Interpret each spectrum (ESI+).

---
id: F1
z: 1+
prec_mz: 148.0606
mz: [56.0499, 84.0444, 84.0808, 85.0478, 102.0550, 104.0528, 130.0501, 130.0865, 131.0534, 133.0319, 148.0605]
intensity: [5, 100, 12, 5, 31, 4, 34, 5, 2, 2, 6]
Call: Level 2: glutamic acid | C5H9NO4 | [M+H]+ | NC(CCC(=O)O)C(=O)O. Compound class: Carboxylic acids and derivatives. Elutes at 0.3 min.
Assigned peaks: 148.0605 C5H10NO4+ precursor; 130.0501 C5H8NO3+ (H2O lost); 102.0550 C4H8NO2+ (CH2O2 lost); 84.0444 C4H6NO+ (CH2O2 + H2O lost); 56.0499 C3H6N+ (C2H4O4 lost)

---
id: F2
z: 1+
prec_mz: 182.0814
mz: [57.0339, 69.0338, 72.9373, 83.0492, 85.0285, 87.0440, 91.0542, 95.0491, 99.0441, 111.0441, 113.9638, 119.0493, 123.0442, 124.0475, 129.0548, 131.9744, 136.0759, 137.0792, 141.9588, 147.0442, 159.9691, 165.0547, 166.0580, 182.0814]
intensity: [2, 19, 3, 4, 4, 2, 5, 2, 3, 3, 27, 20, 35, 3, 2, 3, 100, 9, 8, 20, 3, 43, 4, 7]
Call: C9H11NO3, [M+H]+: Tyrosine or an isomer (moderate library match). NC(Cc1ccc(O)cc1)C(=O)O. (Carboxylic acids and derivatives). Elutes at 0.3 min.
Assigned peaks: 182.0814 C9H12NO3+ precursor; 165.0547 C9H9O3+ (NH3 lost); 147.0442 C9H7O2+ (H2O + NH3 lost); 136.0759 C8H10NO+ (CH2O2 lost); 123.0442 C7H7O2+ (C2H5NO lost); 119.0493 C8H7O+ (CH5NO2 lost); 95.0491 C6H7O+ (C3H5NO2 lost); 91.0542 C7H7+ (C2H5NO3 lost)

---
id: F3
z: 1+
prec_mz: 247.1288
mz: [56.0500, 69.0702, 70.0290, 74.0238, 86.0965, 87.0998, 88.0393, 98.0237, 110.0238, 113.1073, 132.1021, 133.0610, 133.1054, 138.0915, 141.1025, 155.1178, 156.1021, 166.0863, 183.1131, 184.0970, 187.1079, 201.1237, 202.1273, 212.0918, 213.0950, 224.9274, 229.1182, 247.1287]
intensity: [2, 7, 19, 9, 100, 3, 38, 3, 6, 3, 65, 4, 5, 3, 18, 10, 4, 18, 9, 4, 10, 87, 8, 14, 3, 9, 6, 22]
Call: Likely formula C10H18N2O5 ([M+H]+, ion C10H19N2O5+). Elutes at 0.7 min.
Assigned peaks: 247.1287 C10H19N2O5+ precursor; 229.1182 C10H17N2O4+ (H2O lost); 212.0918 C10H14NO4+ (H2O + NH3 lost); 201.1237 C9H17N2O3+ (CH2O2 lost); 187.1079 C8H15N2O3+ (C2H4O2 lost); 184.0970 C9H14NO3+ (CH5NO2 lost); 183.1131 C9H15N2O2+ (CH2O2 + H2O lost); 166.0863 C9H12NO2+ (CH7NO3 lost); 156.1021 C8H14NO2+ (C2H5NO3 lost); 155.1178 C8H15N2O+ (C2H4O4 lost); 141.1025 C7H13N2O+; 132.1021 C6H14NO2+; 110.0238 C5H4NO2+; 88.0393 C3H6NO2+; 86.0965 C5H12N+; 74.0238 C2H4NO2+; 70.0290 C3H4NO+; 69.0702 C5H9+
Possible structures for C10H18N2O5 [M+H]+ (probability): beta-Aspartylleucine, CC(C)CC(NC(=O)CC(N)C(=O)O)C(=O)O: 43%; Asp-Ile, CCC(C)C(NC(=O)C(N)CC(=O)O)C(=O)O: 3%; something else: 54%

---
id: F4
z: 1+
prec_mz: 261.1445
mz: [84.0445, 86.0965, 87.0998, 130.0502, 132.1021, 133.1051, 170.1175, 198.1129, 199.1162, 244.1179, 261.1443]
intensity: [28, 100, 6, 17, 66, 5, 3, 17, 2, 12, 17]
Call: [M+H]+, C11H20N2O5, CC(C)CC(NC(=O)CCC(N)C(=O)O)C(=O)O, gamma-Glutamylleucine [level 2] Isomers are not excluded. Belongs to Organic acids and derivatives / Carboxylic acids and derivatives. Elutes at 1.0 min.
Assigned peaks: 261.1443 C11H21N2O5+ precursor; 244.1179 C11H18NO5+ (NH3 lost); 198.1129 C10H16NO3+ (CH5NO2 lost); 170.1175 C9H16NO2+ (C2H5NO3 lost); 132.1021 C6H14NO2+; 130.0502 C5H8NO3+; 86.0965 C5H12N+; 84.0445 C4H6NO+

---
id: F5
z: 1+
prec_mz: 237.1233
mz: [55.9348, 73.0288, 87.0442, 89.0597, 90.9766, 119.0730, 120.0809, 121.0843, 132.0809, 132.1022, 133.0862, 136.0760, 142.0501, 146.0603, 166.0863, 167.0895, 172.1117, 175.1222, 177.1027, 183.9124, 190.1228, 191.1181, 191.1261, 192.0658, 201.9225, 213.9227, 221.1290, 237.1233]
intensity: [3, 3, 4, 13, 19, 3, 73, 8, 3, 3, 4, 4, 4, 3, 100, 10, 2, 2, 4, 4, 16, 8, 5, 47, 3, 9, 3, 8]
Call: The ion is C12H17N2O3+. Likely class: Carboxylic acids and derivatives. Elutes at 1.0 min.
Assigned peaks: 237.1233 C12H17N2O3+ precursor; 192.0658 C10H10NO3+ (C2H7N lost); 191.1181 C11H15N2O+ (CH2O2 lost); 177.1027 C10H13N2O+ (C2H4O2 lost); 166.0863 C9H12NO2+ (C3H5NO lost); 120.0809 C8H10N+
Possible structures for C12H16N2O3 [M+H]+ (probability): Ala-phe, CC(N)C(=O)NC(Cc1ccccc1)C(=O)O: 29%; 2-(ethylcarbamoylamino)-3-phenylpropanoic acid, CCNC(=O)NC(Cc1ccccc1)C(=O)O: 8%; beta-Ala-Phe, NCCC(=O)NC(Cc1ccccc1)C(=O)O: 3%; something else: 60%

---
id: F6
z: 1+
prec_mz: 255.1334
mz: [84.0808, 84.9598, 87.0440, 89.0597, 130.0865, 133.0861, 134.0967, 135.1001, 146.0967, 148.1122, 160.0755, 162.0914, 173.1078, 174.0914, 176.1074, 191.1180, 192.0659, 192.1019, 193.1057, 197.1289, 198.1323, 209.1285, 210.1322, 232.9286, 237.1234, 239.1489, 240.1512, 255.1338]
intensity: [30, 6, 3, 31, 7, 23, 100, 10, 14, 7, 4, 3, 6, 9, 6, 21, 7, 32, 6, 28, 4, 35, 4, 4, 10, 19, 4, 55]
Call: The ion is C12H19N2O4+. Elutes at 1.1 min.
Assigned peaks: 255.1338 C12H19N2O4+ precursor; 237.1234 C12H17N2O3+ (H2O lost); 209.1285 C11H17N2O2+ (CH2O2 lost); 197.1289 C10H17N2O2+ (C2H2O2 lost); 192.1019 C11H14NO2+ (CH5NO2 lost); 192.0659 C10H10NO3+ (C2H9NO lost); 191.1180 C11H15N2O+ (CH2O2 + H2O lost); 176.1074 C11H14NO+ (CH5NO3 lost); 174.0914 C11H12NO+ (CH7NO3 lost); 173.1078 C11H13N2+ (CH6O4 lost); 160.0755 C10H10NO+ (C2H9NO3 lost); 148.1122 C10H14N+; 146.0967 C10H12N+; 134.0967 C9H12N+; 133.0861 C6H13O3+; 130.0865 C6H12NO2+; 89.0597 C4H9O2+; 84.0808 C5H10N+

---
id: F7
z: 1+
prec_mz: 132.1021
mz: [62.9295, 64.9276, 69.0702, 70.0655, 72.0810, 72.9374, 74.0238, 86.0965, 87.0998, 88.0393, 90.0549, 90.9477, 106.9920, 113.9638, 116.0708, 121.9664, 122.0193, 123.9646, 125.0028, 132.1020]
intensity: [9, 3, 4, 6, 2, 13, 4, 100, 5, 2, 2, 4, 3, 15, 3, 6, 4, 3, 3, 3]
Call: The ion is C6H14NO2+. Likely class: Carboxylic acids and derivatives. Possibly formed in the source. Elutes at 1.2 min.
Assigned peaks: 132.1020 C6H14NO2+ precursor; 86.0965 C5H12N+ (CH2O2 lost); 74.0238 C2H4NO2+ (C4H10 lost); 70.0655 C4H8N+ (C2H6O2 lost)

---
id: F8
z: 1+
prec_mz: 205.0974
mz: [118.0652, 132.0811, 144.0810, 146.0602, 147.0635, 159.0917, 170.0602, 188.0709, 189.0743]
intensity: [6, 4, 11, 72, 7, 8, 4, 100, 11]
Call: Putatively Tryptophan (C11H12N2O2, [M+H]+): NC(Cc1c[nH]c2ccccc12)C(=O)O Ambiguous: O=C(O)CNCc1c[nH]c2ccccc12 fits too. (Organoheterocyclic compounds / Indoles and derivatives). Elutes at 1.2 min.
Assigned peaks: 188.0709 C11H10NO2+ (NH3 lost); 170.0602 C11H8NO+ (H2O + NH3 lost); 159.0917 C10H11N2+ (CH2O2 lost); 146.0602 C9H8NO+ (C2H5NO lost); 144.0810 C10H10N+ (CH3NO2 lost); 132.0811 C9H10N+ (C2H3NO2 lost); 118.0652 C8H8N+ (C3H5NO2 lost)

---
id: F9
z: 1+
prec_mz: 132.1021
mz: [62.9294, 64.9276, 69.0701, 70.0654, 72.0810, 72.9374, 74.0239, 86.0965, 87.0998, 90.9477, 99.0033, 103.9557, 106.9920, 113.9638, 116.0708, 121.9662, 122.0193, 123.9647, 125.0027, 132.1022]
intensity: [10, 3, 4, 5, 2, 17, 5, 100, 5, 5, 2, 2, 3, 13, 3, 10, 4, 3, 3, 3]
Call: Likely formula C6H13NO2 ([M+H]+, ion C6H14NO2+). Likely class: Carboxylic acids and derivatives. Elutes at 1.4 min.
Assigned peaks: 132.1022 C6H14NO2+ precursor; 86.0965 C5H12N+ (CH2O2 lost); 74.0239 C2H4NO2+ (C4H10 lost); 70.0654 C4H8N+ (C2H6O2 lost)
Possible structures for C6H13NO2 [M+H]+ (probability): Leucine, CC(C)CC(N)C(=O)O: 14%; Isoleucine, CCC(C)C(N)C(=O)O: 12%; Norleucine, CCCCC(N)C(=O)O: 5%; something else: 69%

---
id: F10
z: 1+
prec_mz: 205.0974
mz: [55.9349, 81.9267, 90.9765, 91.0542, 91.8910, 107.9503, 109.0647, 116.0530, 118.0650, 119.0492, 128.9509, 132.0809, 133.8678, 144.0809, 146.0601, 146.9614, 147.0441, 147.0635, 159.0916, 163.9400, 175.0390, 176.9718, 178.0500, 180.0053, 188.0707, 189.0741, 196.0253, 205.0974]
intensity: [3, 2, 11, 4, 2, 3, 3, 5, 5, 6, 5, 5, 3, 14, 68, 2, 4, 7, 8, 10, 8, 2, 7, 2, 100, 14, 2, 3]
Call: C11H12N2O2, [M+H]+: Tryptophan or an isomer (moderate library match). NC(Cc1c[nH]c2ccccc12)C(=O)O Alternative with the same formula: O=C(O)CNCc1c[nH]c2ccccc12. Compound class: Organoheterocyclic compounds / Indoles and derivatives. Elutes at 1.4 min.
Assigned peaks: 205.0974 C11H13N2O2+ precursor; 188.0707 C11H10NO2+ (NH3 lost); 159.0916 C10H11N2+ (CH2O2 lost); 146.0601 C9H8NO+ (C2H5NO lost); 144.0809 C10H10N+ (CH3NO2 lost); 132.0809 C9H10N+ (C2H3NO2 lost); 118.0650 C8H8N+ (C3H5NO2 lost)

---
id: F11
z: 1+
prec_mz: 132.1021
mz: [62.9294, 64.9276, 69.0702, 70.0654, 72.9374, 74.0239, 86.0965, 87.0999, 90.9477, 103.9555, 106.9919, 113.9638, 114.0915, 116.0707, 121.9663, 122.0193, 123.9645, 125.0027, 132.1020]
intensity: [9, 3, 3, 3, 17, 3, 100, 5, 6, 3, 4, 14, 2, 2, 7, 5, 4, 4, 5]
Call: Likely formula C6H13NO2 ([M+H]+, ion C6H14NO2+). Likely class: Carboxylic acids and derivatives. Elutes at 1.6 min.
Assigned peaks: 132.1020 C6H14NO2+ precursor; 86.0965 C5H12N+ (CH2O2 lost)
Possible structures for C6H13NO2 [M+H]+ (probability): Leucine, CC(C)CC(N)C(=O)O: 11%; Isoleucine, CCC(C)C(N)C(=O)O: 11%; Norleucine, CCCCC(N)C(=O)O: 3%; something else: 75%

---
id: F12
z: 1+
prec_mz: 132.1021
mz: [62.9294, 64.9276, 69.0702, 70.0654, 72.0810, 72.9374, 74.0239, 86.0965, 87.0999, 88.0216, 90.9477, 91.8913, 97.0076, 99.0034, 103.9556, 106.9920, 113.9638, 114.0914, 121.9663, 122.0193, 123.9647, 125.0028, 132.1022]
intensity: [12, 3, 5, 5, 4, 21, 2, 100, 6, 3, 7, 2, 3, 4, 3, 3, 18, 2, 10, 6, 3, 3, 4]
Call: Likely formula C6H13NO2 ([M+H]+, ion C6H14NO2+). Likely class: Carboxylic acids and derivatives. Elutes at 1.8 min.
Assigned peaks: 132.1022 C6H14NO2+ precursor; 86.0965 C5H12N+ (CH2O2 lost); 70.0654 C4H8N+ (C2H6O2 lost); 69.0702 C5H9+ (CH5NO2 lost)
Possible structures for C6H13NO2 [M+H]+ (probability): Leucine, CC(C)CC(N)C(=O)O: 11%; Isoleucine, CCC(C)C(N)C(=O)O: 11%; Norleucine, CCCCC(N)C(=O)O: 3%; something else: 75%

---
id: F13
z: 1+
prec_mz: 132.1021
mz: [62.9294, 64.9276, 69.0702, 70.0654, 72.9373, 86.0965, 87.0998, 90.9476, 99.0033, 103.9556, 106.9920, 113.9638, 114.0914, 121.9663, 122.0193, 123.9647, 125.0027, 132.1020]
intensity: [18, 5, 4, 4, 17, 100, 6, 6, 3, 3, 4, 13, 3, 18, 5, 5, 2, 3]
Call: Likely formula C6H13NO2 ([M+H]+, ion C6H14NO2+). Likely class: Carboxylic acids and derivatives. Elutes at 1.9 min.
Assigned peaks: 132.1020 C6H14NO2+ precursor; 86.0965 C5H12N+ (CH2O2 lost); 69.0702 C5H9+ (CH5NO2 lost)
Possible structures for C6H13NO2 [M+H]+ (probability): Leucine, CC(C)CC(N)C(=O)O: 11%; Isoleucine, CCC(C)C(N)C(=O)O: 11%; Norleucine, CCCCC(N)C(=O)O: 3%; something else: 75%

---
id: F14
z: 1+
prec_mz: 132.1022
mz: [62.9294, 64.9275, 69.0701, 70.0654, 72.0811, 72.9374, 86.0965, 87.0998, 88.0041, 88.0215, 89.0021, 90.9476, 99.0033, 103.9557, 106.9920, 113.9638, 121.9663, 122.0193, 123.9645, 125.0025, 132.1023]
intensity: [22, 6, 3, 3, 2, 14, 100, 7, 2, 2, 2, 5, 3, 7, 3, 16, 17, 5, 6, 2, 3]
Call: Likely formula C6H13NO2 ([M+H]+, ion C6H14NO2+). Likely class: Carboxylic acids and derivatives. Elutes at 2.1 min.
Assigned peaks: 132.1023 C6H14NO2+ precursor; 86.0965 C5H12N+ (CH2O2 lost)
Possible structures for C6H13NO2 [M+H]+ (probability): Leucine, CC(C)CC(N)C(=O)O: 39%; Isoleucine, CCC(C)C(N)C(=O)O: 13%; something else: 48%

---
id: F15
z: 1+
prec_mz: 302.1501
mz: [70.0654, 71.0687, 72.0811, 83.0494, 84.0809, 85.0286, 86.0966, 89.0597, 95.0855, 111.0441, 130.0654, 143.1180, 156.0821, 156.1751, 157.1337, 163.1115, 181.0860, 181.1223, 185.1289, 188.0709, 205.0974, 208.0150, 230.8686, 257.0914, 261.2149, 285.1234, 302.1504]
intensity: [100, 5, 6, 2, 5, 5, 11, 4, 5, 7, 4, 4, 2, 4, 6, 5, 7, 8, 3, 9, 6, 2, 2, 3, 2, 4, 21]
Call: Likely formula C16H19N3O3 ([M+H]+, ion C16H20N3O3+). Likely class: Carboxylic acids and derivatives. Elutes at 2.2 min.
Assigned peaks: 302.1504 C16H20N3O3+ precursor; 205.0974 C11H13N2O2+ (C5H7NO lost); 188.0709 C11H10NO2+; 181.1223 C11H17O2+; 181.0860 C10H13O3+; 163.1115 C11H15O+; 130.0654 C9H8N+; 111.0441 C6H7O2+; 95.0855 C7H11+; 86.0966 C5H12N+; 85.0286 C4H5O2+; 84.0809 C5H10N+; 72.0811 C4H10N+; 70.0654 C4H8N+
Possible structures for C16H19N3O3 [M+H]+ (probability): prolyltryptophan, O=C(O)C(Cc1c[nH]c2ccccc12)NC(=O)C1CCCN1: 47%; something else: 53%

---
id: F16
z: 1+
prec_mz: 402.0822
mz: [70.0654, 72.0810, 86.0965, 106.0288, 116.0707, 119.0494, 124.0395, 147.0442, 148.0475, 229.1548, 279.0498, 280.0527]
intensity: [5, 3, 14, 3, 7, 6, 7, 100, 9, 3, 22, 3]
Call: The ion is C19H16NO9+. Likely class: Carboxylic acids and derivatives. Elutes at 2.2 min.
Assigned peaks: 279.0498 C13H11O7+; 147.0442 C9H7O2+; 124.0395 C6H6NO2+; 119.0494 C8H7O+; 70.0654 C4H8N+

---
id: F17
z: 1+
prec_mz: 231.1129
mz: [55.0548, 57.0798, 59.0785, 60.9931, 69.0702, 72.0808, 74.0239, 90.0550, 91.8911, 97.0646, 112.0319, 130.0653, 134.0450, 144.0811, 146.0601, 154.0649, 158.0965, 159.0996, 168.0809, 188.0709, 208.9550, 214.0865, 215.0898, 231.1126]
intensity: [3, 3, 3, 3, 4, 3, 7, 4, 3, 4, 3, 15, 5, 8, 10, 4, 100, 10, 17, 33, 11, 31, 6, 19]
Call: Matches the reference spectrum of Tetrahydroharman-3-carboxylic acid. Formula C13H14N2O2, ion [M+H]+, structure CC1NC(C(=O)O)Cc2c1[nH]c1ccccc21. Belongs to Alkaloids and derivatives > Harmala alkaloids. Elutes at 2.4 min.
Assigned peaks: 231.1126 C13H15N2O2+ precursor; 214.0865 C13H12NO2+ (NH3 lost); 188.0709 C11H10NO2+ (C2H5N lost); 168.0809 C12H10N+ (CH5NO2 lost); 158.0965 C11H12N+ (C2H3NO2 lost); 154.0649 C11H8N+ (C2H7NO2 lost); 146.0601 C9H8NO+ (C4H7NO lost); 144.0811 C10H10N+ (C3H5NO2 lost); 130.0653 C9H8N+ indolylmethyl (quinolinium); 74.0239 C2H4NO2+

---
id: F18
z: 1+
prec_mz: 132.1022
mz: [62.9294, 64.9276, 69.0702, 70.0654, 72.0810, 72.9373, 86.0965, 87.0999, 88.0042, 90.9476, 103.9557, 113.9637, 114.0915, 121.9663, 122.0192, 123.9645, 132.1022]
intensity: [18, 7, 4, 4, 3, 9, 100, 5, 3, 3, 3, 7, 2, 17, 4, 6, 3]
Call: The ion is C6H14NO2+. Likely class: Carboxylic acids and derivatives. Possibly formed in the source. Elutes at 2.4 min.
Assigned peaks: 132.1022 C6H14NO2+ precursor; 86.0965 C5H12N+ (CH2O2 lost); 69.0702 C5H9+ (CH5NO2 lost)

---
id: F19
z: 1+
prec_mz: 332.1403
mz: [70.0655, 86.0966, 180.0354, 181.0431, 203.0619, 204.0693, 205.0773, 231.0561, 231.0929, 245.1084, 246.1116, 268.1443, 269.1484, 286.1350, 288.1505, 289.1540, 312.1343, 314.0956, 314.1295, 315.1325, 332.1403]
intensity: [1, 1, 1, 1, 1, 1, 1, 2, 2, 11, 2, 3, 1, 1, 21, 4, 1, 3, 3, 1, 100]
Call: Likely formula C17H18FN3O3 ([M+H]+, ion C17H19FN3O3+). Likely class: Quinolines and derivatives. Elutes at 2.4 min.
Assigned peaks: 332.1403 C17H19FN3O3+ precursor; 314.1295 C17H17FN3O2+ (H2O lost); 312.1343 C17H18N3O3+ (HF lost); 288.1505 C16H19FN3O+ (CO2 lost); 268.1443 C16H18N3O+ (CHFO2 lost); 231.0929 C13H12FN2O+; 231.0561 C12H8FN2O2+; 205.0773 C11H10FN2O+; 70.0655 C4H8N+

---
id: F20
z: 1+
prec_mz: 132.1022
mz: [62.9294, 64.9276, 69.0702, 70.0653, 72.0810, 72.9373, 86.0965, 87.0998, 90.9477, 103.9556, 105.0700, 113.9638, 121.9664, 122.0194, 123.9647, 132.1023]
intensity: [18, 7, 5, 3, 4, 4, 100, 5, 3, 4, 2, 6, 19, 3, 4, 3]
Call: Likely formula C6H13NO2 ([M+H]+, ion C6H14NO2+). Likely class: Carboxylic acids and derivatives. Elutes at 2.6 min.
Assigned peaks: 132.1023 C6H14NO2+ precursor; 86.0965 C5H12N+ (CH2O2 lost); 72.0810 C4H10N+ (C2H4O2 lost); 69.0702 C5H9+ (CH5NO2 lost)
Possible structures for C6H13NO2 [M+H]+ (probability): Leucine, CC(C)CC(N)C(=O)O: 40%; Isoleucine, CCC(C)C(N)C(=O)O: 13%; something else: 47%

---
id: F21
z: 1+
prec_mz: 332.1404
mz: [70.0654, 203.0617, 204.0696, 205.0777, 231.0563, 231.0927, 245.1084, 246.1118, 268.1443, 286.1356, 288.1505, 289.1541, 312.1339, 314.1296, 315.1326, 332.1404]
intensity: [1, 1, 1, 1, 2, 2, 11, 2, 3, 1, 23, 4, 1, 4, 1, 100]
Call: Likely formula C17H18FN3O3 ([M+H]+, ion C17H19FN3O3+). Likely class: Quinolines and derivatives. Elutes at 2.9 min.
Assigned peaks: 332.1404 C17H19FN3O3+ precursor; 314.1296 C17H17FN3O2+ (H2O lost); 288.1505 C16H19FN3O+ (CO2 lost); 268.1443 C16H18N3O+ (CHFO2 lost); 231.0563 C12H8FN2O2+; 205.0777 C11H10FN2O+; 203.0617 C11H8FN2O+

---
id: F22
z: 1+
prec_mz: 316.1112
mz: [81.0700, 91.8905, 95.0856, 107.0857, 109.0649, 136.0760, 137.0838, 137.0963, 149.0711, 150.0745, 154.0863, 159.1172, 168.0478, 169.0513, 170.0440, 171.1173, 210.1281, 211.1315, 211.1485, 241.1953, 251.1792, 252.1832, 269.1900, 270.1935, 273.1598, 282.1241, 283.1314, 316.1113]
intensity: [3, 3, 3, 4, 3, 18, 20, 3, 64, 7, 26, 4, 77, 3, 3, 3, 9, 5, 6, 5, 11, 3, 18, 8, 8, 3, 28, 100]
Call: Tentative: Omeprazole 4-desmethylthioether (C16H17N3O2S, [M+H]+), COc1ccc2[nH]c(SCc3[nH]cc(C)c(=O)c3C)nc2c1, or a close isomer. Compound class: Benzimidazoles. Elutes at 3.0 min.
Assigned peaks: 316.1113 C16H18N3O2S+ precursor; 283.1314 C16H17N3O2+•; 282.1241 C16H16N3O2+ (H2S lost); 168.0478 C8H10NOS+; 149.0711 C8H9N2O+; 137.0838 C8H11NO+•; 136.0760 C8H10NO+

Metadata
Organism or sample type: Homo sapiens
Acquired on: Q Exactive
Preparation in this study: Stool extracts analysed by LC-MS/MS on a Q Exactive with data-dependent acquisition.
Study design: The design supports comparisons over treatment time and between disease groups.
Time: week 2
Clinical group: Crohn's disease
Material: feces
Dataset: Untargeted Metabolomics Samples UCSD
Repository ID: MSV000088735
